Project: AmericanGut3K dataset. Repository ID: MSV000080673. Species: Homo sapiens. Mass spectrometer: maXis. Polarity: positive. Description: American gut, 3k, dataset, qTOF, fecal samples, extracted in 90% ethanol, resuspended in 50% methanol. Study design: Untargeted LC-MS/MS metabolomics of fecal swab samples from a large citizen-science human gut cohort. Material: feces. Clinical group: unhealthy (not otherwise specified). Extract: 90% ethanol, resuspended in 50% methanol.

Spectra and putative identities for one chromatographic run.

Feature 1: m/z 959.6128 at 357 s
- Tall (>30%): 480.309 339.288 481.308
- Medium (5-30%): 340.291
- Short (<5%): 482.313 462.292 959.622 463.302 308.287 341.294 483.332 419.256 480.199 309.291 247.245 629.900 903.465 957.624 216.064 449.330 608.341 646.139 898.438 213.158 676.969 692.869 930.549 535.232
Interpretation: Composition C46H93N2O14P2+; not identified further. Class: Glycerophospholipids. (p = 0.97)

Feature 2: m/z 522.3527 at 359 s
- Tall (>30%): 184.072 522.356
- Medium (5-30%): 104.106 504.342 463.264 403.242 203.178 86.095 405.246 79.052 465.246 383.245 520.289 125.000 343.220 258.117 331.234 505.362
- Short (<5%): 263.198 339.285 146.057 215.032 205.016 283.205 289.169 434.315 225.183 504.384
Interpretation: lysophosphatidylcholine; LPC 18:1; C26H52NO7P; [M+H]+.
Peak assignments: 522.356 = C26H53NO7P+ precursor; 504.342 = C26H51NO6P+; 343.220 = C15H36O6P+; 339.285 = C21H39O3+; 283.205 = C20H27O+; 263.198 = C17H27O2+; 203.178 = C15H23+; 184.072 = C5H15NO4P+; 125.000 = C2H6O4P+; 104.106 = C5H14NO+; 86.095 = C5H12N+

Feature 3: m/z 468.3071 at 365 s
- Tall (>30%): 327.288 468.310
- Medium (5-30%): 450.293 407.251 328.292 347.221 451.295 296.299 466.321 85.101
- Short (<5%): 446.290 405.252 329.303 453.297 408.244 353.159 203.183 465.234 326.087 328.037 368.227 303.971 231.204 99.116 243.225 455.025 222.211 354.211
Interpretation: Level 3: LPE 17:0 | C22H46NO7P | [M+H]+.
Peak assignments: 468.310 = C22H47NO7P+ precursor; 450.293 = C22H45NO6P+; 407.251 = C20H40O6P+; 329.303 = C20H41O3+; 327.288 = C20H39O3+; 85.101 = C6H13+

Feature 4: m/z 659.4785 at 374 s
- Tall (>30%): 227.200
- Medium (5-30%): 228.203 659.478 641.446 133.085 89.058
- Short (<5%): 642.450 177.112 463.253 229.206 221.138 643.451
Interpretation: Not annotated.

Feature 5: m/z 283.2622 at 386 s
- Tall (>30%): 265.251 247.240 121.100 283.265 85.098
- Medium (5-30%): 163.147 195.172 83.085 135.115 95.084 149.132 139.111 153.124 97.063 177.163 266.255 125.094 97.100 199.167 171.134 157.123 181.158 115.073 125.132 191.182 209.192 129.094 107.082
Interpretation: Composition C18H35O2+; not identified further. Class: Fatty Acyls. (p = 1.00).
Peak assignments: 265.251 = C18H33O+; 247.240 = C18H31+; 199.167 = C12H23O2+; 195.172 = C13H23O+; 181.158 = C12H21O+; 149.132 = C11H17+; 139.111 = C9H15O+; 135.115 = C10H15+; 125.132 = C9H17+; 125.094 = C8H13O+; 121.100 = C9H13+; 115.073 = C6H11O2+; 97.100 = C7H13+; 97.063 = C6H9O+; 95.084 = C7H11+; 83.085 = C6H11+

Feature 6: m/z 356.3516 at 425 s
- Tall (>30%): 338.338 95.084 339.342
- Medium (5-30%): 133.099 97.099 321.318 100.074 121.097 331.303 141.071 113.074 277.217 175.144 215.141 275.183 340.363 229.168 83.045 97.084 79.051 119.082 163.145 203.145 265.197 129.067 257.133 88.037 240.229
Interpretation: Composition C22H46NO2+; not identified further. (p = 0.97).
Peak assignments: 338.338 = C22H44NO+; 240.229 = C15H30NO+; 100.074 = C5H10NO+; 97.099 = C7H13+; 95.084 = C7H11+

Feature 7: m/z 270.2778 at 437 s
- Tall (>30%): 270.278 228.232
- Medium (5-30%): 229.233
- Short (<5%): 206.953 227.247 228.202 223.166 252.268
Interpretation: Likely formula C17H35NO ([M+H]+, ion C17H36NO+). (p = 0.94).
Peak assignments: 270.278 = C17H36NO+ precursor; 252.268 = C17H34N+; 228.232 = C14H30NO+

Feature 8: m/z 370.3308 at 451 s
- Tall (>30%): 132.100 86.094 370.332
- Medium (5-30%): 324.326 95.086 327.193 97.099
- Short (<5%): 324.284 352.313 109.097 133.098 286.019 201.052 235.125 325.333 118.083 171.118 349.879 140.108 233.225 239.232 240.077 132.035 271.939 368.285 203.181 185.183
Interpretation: Likely formula C22H43NO3 ([M+H]+, ion C22H44NO3+). Class: Carboxylic acids and derivatives. (p = 0.95).
Peak assignments: 370.332 = C22H44NO3+ precursor; 324.326 = C21H42NO+; 132.100 = C6H14NO2+; 97.099 = C7H13+; 95.086 = C7H11+; 86.094 = C5H12N+
Structure candidates for C22H43NO3 [M+H]+, most likely first: Leu-C16:0, CCCCCCCCCCCCCCCC(=O)NC(CC(C)C)C(=O)O 0.30; N-Palmitoyl isoleucine, CCCCCCCCCCCCCCCC(=O)NC(C(=O)O)C(C)CC 0.09; other 0.61

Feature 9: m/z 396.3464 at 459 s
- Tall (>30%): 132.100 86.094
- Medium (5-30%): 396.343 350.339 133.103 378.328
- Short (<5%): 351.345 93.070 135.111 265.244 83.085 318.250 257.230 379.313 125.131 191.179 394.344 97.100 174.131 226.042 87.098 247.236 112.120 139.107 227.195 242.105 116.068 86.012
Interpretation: Tentative: FA 18:1 amide of leucine (C24H45NO3, [M+H]+). (N-acyl amide).
Peak assignments: 396.343 = C24H46NO3+ precursor; 350.339 = C23H44NO+; 132.100 = C6H14NO2+; 97.100 = C7H13+; 93.070 = C7H9+; 86.094 = C5H12N+; 83.085 = C6H11+

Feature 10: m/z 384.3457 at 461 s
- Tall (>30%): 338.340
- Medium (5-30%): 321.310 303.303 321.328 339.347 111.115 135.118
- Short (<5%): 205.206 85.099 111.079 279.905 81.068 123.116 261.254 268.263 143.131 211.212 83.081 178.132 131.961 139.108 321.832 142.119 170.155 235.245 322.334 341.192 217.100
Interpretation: Likely formula C23H45NO3 ([M+H]+, ion C23H46NO3+). (p = 0.77).
Peak assignments: 338.340 = C22H44NO+; 321.310 = C22H41O+; 303.303 = C22H39+; 111.115 = C8H15+; 111.079 = C7H11O+; 85.099 = C6H13+

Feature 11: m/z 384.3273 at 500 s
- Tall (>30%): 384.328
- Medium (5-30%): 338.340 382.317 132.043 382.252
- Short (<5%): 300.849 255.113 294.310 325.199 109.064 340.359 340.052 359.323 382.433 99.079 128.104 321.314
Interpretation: No confident match or formula.

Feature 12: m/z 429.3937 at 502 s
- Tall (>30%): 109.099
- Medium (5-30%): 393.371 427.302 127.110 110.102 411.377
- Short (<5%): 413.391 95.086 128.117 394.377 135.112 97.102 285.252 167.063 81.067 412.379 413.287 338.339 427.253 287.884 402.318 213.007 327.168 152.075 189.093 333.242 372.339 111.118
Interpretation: Likely formula C26H52O4 ([M+H]+, ion C26H53O4+). Class: Fatty Acyls. (p = 0.95).
Peak assignments: 411.377 = C26H51O3+; 393.371 = C26H49O2+; 127.110 = C8H15O+; 109.099 = C8H13+

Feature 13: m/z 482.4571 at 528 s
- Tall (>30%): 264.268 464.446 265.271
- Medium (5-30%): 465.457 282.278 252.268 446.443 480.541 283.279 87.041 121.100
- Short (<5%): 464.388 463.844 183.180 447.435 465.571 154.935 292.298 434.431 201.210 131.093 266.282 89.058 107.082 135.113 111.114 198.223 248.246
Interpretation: ceramide; Cer 18:1;O2/12:0; C30H59NO3; [M+H]+. Double-bond positions are not determined.
Peak assignments: 464.446 = C30H58NO2+; 282.278 = C18H36NO+; 264.268 = C18H34N+; 252.268 = C17H34N+; 121.100 = C9H13+

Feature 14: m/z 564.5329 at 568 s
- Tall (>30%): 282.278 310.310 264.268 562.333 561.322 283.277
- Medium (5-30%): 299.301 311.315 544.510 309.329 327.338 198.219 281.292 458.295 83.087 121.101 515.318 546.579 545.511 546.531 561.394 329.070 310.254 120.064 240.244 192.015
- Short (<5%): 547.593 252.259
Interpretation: Head-group and chain ions give ceramide: Cer 18:1;O2/18:1, C36H69NO3, [M+H]+. Double-bond positions are not determined.
Peak assignments: 310.310 = C20H40NO+; 282.278 = C18H36NO+; 264.268 = C18H34N+; 198.219 = C13H28N+; 121.101 = C9H13+; 120.064 = C4H10NO3+

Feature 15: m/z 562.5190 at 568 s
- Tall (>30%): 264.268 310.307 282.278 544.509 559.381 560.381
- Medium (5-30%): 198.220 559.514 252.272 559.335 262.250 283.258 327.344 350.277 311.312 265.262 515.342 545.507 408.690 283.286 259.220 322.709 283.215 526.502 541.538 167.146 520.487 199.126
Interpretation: Level 3: Cer 18:1;O2/18:2 | C36H67NO3 | [M+H]+.
Peak assignments: 544.509 = C36H66NO2+; 310.307 = C20H40NO+; 282.278 = C18H36NO+; 264.268 = C18H34N+; 262.250 = C18H32N+; 198.220 = C13H28N+

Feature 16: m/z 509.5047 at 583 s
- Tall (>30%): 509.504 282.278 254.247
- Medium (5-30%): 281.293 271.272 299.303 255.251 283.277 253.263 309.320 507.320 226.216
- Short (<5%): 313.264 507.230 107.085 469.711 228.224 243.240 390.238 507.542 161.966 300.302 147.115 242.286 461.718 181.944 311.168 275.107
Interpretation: Likely formula C32H64N2O2 ([M+H]+, ion C32H65N2O2+). Class: Fatty Acyls. (p = 0.91).
Peak assignments: 509.504 = C32H65N2O2+ precursor; 299.303 = C18H39N2O+; 282.278 = C18H36NO+; 281.293 = C18H37N2+; 271.272 = C16H35N2O+; 254.247 = C16H32NO+; 253.263 = C16H33N2+; 243.240 = C14H31N2O+; 226.216 = C14H28NO+; 147.115 = C11H15+; 107.085 = C8H11+
Structure candidates for C32H64N2O2 [M+H]+, most likely first: N-[2-(tetradecanoylamino)ethyl]hexadecanamide, CCCCCCCCCCCCCCCC(=O)NCCNC(=O)CCCCCCCCCCCCC 0.50; other 0.50

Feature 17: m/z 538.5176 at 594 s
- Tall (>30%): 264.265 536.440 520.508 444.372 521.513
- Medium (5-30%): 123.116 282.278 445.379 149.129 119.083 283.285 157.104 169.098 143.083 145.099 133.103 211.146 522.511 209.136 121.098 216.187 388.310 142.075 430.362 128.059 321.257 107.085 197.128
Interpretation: Head-group and chain ions give ceramide: Cer 18:1;O2/16:0, C34H67NO3, [M+H]+.
Peak assignments: 520.508 = C34H66NO2+; 282.278 = C18H36NO+; 264.265 = C18H34N+; 145.099 = C11H13+; 143.083 = C11H11+; 123.116 = C9H15+; 107.085 = C8H11+

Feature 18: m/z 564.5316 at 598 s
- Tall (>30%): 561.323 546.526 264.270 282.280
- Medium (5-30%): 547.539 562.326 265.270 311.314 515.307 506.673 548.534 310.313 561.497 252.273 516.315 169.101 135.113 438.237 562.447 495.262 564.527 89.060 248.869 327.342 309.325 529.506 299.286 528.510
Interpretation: Lipid: Cer 18:1;O2/18:1 (C36H69NO3, [M+H]+).
Peak assignments: 564.527 = C36H70NO3+ precursor; 528.510 = C36H66NO+; 282.280 = C18H36NO+; 169.101 = C13H13+
